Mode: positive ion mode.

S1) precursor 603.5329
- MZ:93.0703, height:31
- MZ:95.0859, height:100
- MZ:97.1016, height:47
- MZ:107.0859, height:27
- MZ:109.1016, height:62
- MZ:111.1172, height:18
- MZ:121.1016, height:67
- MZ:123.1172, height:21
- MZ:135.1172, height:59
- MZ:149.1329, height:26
Main product ions: 121.1016 C9H13+, 109.1016 C8H13+, 95.0859 C7H11+. C39H71O4+; most likely C39H72O5 as [M+H-H2O]+. No structure assigned. Likely class: Glycerolipids. RT 70.2 min.

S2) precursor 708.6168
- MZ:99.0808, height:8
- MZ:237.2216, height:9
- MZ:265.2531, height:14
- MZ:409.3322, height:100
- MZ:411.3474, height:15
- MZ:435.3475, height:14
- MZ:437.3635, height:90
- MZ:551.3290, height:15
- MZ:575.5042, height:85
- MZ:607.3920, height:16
Fragments: 575.5042 C37H67O4+, 437.3635 C27H49O4+, 411.3474 C25H47O4+, 409.3322 C25H45O4+. triacylglycerol; TG 40:2; C43H78O6; [M+NH4]+. Only the total of carbons and double bonds is known. RT 64.3 min.

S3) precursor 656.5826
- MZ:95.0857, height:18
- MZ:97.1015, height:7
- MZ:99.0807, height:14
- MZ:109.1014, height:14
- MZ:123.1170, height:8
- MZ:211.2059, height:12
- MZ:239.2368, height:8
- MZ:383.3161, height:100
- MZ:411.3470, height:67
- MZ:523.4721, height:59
Main product ions: 523.4721 C33H63O4+, 411.3470 C25H47O4+, 383.3161 C23H43O4+, 95.0857 C7H11+. Level 3: TG 36:0 | C39H74O6 | [M+NH4]+. RT 63.9 min.

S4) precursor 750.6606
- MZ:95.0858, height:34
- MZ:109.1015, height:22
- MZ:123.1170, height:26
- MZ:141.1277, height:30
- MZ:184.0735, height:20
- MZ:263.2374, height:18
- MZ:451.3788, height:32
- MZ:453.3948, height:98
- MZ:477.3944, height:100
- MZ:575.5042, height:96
Peaks explained: 575.5042 C37H67O4+, 477.3944 C30H53O4+, 453.3948 C28H53O4+. Lipid: TG 43:2 (C46H84O6, [M+NH4]+). RT 66.6 min.

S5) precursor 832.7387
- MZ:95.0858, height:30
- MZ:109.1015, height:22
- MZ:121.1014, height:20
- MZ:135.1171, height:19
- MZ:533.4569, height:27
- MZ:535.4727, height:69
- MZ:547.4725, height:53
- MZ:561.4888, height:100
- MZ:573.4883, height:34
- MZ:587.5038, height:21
Main product ions: 573.4883 C37H65O4+, 561.4888 C36H65O4+, 547.4725 C35H63O4+, 535.4727 C34H63O4+, 533.4569 C34H61O4+, 95.0858 C7H11+. Level 3: TG 49:3 | C52H94O6 | [M+NH4]+. RT 68.8 min.

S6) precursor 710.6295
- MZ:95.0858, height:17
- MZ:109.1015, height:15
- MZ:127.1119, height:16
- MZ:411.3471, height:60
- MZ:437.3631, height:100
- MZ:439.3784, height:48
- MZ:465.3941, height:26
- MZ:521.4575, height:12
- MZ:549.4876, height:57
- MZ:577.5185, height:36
Main product ions: 549.4876 C35H65O4+, 437.3631 C27H49O4+, 411.3471 C25H47O4+. Level 3: TG 40:1 | C43H80O6 | [M+NH4]+. Sum composition; the individual chains are not resolved. RT 65.6 min.

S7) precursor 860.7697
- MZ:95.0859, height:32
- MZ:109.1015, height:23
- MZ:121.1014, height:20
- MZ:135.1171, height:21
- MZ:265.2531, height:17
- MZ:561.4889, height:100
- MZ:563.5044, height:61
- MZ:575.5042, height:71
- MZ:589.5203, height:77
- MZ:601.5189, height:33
Fragments: 589.5203 C38H69O4+, 561.4889 C36H65O4+. Lipid: TG 51:3 (C54H98O6, [M+NH4]+). RT 69.7 min.

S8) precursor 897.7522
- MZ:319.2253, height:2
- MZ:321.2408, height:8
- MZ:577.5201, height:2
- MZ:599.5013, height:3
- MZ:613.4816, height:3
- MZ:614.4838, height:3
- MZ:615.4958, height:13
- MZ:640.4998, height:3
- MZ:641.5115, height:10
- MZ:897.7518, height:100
Fragments: 641.5115 C39H70NaO5+, 615.4958 C37H68NaO5+. Ion formula probably C55H102NaO7+. RT 66.7 min.

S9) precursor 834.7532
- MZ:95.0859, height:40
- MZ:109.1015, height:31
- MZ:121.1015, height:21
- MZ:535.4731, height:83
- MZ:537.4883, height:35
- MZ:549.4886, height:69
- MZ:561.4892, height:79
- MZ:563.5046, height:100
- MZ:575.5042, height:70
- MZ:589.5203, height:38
Peaks explained: 563.5046 C36H67O4+, 535.4731 C34H63O4+. Lipid: TG 49:2 (C52H96O6, [M+NH4]+). RT 69.6 min.

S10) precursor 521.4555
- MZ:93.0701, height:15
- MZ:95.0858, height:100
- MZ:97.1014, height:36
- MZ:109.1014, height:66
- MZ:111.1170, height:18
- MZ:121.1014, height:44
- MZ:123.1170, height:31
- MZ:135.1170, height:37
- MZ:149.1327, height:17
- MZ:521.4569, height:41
Composition C33H61O4+; not identified further. Likely class: Glycerolipids. RT 69.2 min.

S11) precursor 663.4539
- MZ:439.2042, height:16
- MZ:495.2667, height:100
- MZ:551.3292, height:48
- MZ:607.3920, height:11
Neutral losses: C4H8 (butene) to 607.3920. C42H63O4P, seen as [M+H]+. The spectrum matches Tris(2,4-di-tert-butylphenyl)phosphate, CC(C)(C)c1ccc(OP(=O)(Oc2ccc(C(C)(C)C)cc2C(C)(C)C)Oc2ccc(C(C)(C)C)cc2C(C)(C)C)c(C(C)(C)C)c1 (MSI level 2). Class: Organic acids and derivatives > Organic phosphoric acids and derivatives. RT 64.9 min.

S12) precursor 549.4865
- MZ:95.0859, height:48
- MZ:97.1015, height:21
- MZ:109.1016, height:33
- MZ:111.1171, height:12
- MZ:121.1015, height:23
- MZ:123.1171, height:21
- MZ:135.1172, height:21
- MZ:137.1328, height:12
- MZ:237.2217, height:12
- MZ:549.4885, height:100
Fragments: 121.1015 C9H13+, 109.1016 C8H13+, 97.1015 C7H13+, 95.0859 C7H11+. C35H65O4+; most likely C35H66O5 as [M+H-H2O]+. No structure assigned. Likely class: Glycerolipids. RT 70.1 min.

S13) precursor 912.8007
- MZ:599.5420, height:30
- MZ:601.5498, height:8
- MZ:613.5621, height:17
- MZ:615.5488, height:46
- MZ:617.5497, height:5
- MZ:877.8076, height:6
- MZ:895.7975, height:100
Fragment formulas: 617.5497 C40H73O4+, 599.5420 C40H71O3+. Composition C58H106NO6+; not identified further. Likely class: Glycerolipids. RT 70.0 min.

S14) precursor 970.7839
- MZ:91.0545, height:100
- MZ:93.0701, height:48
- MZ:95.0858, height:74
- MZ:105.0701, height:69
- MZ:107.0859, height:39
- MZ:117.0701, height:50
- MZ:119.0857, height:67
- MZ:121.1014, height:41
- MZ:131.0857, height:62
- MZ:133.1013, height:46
Assigned ions: 105.0701 C8H9+, 95.0858 C7H11+, 91.0545 C7H7+. Ion formula probably C63H104NO6+. RT 68.8 min.

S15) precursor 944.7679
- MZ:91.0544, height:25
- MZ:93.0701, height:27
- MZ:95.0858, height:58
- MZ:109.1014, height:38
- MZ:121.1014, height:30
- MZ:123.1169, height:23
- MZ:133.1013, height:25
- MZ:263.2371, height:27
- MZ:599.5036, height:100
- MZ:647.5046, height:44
Composition C61H102NO6+; not identified further. Likely class: Glycerolipids. RT 68.2 min.

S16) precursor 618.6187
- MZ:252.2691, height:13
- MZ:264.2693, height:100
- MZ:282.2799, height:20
Assigned ions: 282.2799 C18H36NO+, 264.2693 C18H34N+, 252.2691 C17H34N+. Fragments are those of a ceramide. Mass fits Cer 18:1;O2/23:0, C41H81NO3, as [M+H-H2O]+. RT 64.1 min.

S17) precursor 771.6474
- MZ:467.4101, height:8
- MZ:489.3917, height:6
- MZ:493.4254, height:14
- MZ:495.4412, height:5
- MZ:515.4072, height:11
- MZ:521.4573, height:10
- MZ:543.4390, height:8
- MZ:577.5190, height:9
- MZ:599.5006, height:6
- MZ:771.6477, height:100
Main product ions: 599.5006 C37H68NaO4+, 543.4390 C33H60NaO4+, 515.4072 C31H56NaO4+. C47H88NaO6+; most likely C47H88O6 as [M+Na]+. No structure assigned. Likely class: Glycerolipids. RT 68.2 min.

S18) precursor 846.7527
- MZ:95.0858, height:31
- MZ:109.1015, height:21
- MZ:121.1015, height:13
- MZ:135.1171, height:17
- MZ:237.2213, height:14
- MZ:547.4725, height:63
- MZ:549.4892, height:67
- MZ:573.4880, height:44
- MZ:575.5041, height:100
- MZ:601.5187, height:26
Fragments: 575.5041 C37H67O4+, 549.4892 C35H65O4+, 547.4725 C35H63O4+. Lipid: TG 50:3 (C53H96O6, [M+NH4]+). RT 69.3 min.

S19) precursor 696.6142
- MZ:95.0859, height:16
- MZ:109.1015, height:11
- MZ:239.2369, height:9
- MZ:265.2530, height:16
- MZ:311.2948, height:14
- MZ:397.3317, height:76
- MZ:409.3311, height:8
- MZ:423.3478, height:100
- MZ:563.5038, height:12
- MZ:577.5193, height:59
Fragment formulas: 577.5193 C37H69O4+, 423.3478 C26H47O4+, 397.3317 C24H45O4+, 265.2530 C18H33O+. [M+NH4]+ of TG 39:1, C42H78O6 (rule-based lipid annotation). RT 65.0 min.

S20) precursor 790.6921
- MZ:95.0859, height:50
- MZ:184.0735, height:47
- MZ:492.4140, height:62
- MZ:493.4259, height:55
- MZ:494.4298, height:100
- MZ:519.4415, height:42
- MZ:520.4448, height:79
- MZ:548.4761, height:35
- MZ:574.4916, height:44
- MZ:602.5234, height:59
Main product ions: 519.4415 C33H59O4+, 493.4259 C31H57O4+, 95.0859 C7H11+. triacylglycerol; TG 46:3; C49H88O6; [M+NH4]+. Only the total of carbons and double bonds is known. RT 67.2 min.

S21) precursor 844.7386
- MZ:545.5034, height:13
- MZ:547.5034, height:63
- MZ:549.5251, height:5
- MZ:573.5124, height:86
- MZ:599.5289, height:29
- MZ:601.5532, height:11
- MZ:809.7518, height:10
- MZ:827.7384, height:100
Composition C53H98NO6+; not identified further. RT 68.5 min.

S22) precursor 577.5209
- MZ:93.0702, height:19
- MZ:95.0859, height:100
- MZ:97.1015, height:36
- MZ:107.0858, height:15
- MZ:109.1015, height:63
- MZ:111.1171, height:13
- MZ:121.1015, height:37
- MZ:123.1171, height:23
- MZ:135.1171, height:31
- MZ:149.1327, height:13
Fragments: 121.1015 C9H13+, 109.1015 C8H13+, 95.0859 C7H11+. Composition C37H69O4+; not identified further. Likely class: Glycerolipids. RT 64.3 min.

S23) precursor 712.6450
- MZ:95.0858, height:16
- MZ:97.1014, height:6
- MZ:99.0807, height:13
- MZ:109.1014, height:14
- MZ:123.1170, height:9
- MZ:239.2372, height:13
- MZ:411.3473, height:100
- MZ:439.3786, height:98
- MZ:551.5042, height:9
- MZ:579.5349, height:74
Fragment formulas: 579.5349 C37H71O4+, 439.3786 C27H51O4+, 411.3473 C25H47O4+, 95.0858 C7H11+. [M+NH4]+ of TG 40:0, C43H82O6 (rule-based lipid annotation). RT 67.1 min.

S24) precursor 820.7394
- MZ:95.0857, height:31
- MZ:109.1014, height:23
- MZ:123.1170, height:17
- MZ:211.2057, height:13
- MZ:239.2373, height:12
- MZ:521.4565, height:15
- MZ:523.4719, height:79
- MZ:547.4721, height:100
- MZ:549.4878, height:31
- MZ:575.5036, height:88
Peaks explained: 575.5036 C37H67O4+, 549.4878 C35H65O4+, 547.4721 C35H63O4+, 523.4719 C33H63O4+. Level 3: TG 48:2 | C51H94O6 | [M+NH4]+. Sum composition; the individual chains are not resolved. RT 69.5 min.

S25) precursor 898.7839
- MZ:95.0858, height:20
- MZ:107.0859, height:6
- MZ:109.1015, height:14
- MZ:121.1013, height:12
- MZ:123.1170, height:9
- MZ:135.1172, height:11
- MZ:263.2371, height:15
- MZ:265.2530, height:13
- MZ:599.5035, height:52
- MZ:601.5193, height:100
Main product ions: 601.5193 C39H69O4+, 599.5035 C39H67O4+, 265.2530 C18H33O+, 263.2371 C18H31O+, 109.1015 C8H13+, 95.0858 C7H11+. triacylglycerol; TG 54:5; C57H100O6; [M+NH4]+. Sum composition; the individual chains are not resolved. RT 69.6 min.

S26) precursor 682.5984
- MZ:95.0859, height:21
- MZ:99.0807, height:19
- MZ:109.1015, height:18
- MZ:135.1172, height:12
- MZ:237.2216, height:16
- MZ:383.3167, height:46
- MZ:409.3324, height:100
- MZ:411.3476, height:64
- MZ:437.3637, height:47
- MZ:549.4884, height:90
Fragments: 549.4884 C35H65O4+, 437.3637 C27H49O4+, 411.3476 C25H47O4+, 409.3324 C25H45O4+. triacylglycerol; TG 38:1; C41H76O6; [M+NH4]+. RT 63.9 min.

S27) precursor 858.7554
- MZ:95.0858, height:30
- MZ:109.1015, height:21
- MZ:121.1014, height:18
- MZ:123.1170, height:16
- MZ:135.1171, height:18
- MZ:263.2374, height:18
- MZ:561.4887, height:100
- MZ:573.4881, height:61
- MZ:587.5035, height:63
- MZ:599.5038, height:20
Assigned ions: 587.5035 C38H67O4+, 561.4887 C36H65O4+. Lipid: TG 51:4 (C54H96O6, [M+NH4]+). RT 68.9 min.

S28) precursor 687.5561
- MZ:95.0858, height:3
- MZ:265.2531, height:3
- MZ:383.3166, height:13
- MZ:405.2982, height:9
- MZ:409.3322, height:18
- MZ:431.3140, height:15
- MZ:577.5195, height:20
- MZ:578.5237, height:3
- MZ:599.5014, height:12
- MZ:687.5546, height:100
Assigned ions: 599.5014 C37H68NaO4+, 431.3140 C25H44NaO4+, 409.3322 C25H45O4+, 383.3166 C23H43O4+. C41H76NaO6+; most likely C41H76O6 as [M+Na]+. No structure assigned. Likely class: Glycerolipids. RT 64.3 min.

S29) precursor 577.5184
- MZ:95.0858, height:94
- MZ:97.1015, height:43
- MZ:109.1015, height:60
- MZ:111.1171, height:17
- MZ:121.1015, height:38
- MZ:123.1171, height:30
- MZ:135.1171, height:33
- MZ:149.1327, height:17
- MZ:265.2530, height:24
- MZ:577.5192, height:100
Peaks explained: 109.1015 C8H13+, 95.0858 C7H11+. Composition C37H69O4+; not identified further. Likely class: Glycerolipids. RT 67.4 min.

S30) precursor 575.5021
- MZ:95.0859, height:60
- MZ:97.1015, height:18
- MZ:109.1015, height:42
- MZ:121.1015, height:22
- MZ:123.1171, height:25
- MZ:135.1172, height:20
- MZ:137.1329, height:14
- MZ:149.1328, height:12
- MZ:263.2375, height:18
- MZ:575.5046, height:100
Main product ions: 263.2375 C18H31O+, 135.1172 C10H15+, 123.1171 C9H15+, 121.1015 C9H13+, 109.1015 C8H13+, 95.0859 C7H11+. C37H67O4+; most likely C37H68O5 as [M+H-H2O]+. No structure assigned. Likely class: Glycerolipids. RT 70.3 min.

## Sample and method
Species: Mus musculus
MS platform: LTQ Orbitrap Velos Pro
Study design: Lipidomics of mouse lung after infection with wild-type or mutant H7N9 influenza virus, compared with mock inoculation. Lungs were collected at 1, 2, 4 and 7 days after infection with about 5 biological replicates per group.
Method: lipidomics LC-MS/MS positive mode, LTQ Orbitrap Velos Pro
Time: 2 days
Material: lung
Study: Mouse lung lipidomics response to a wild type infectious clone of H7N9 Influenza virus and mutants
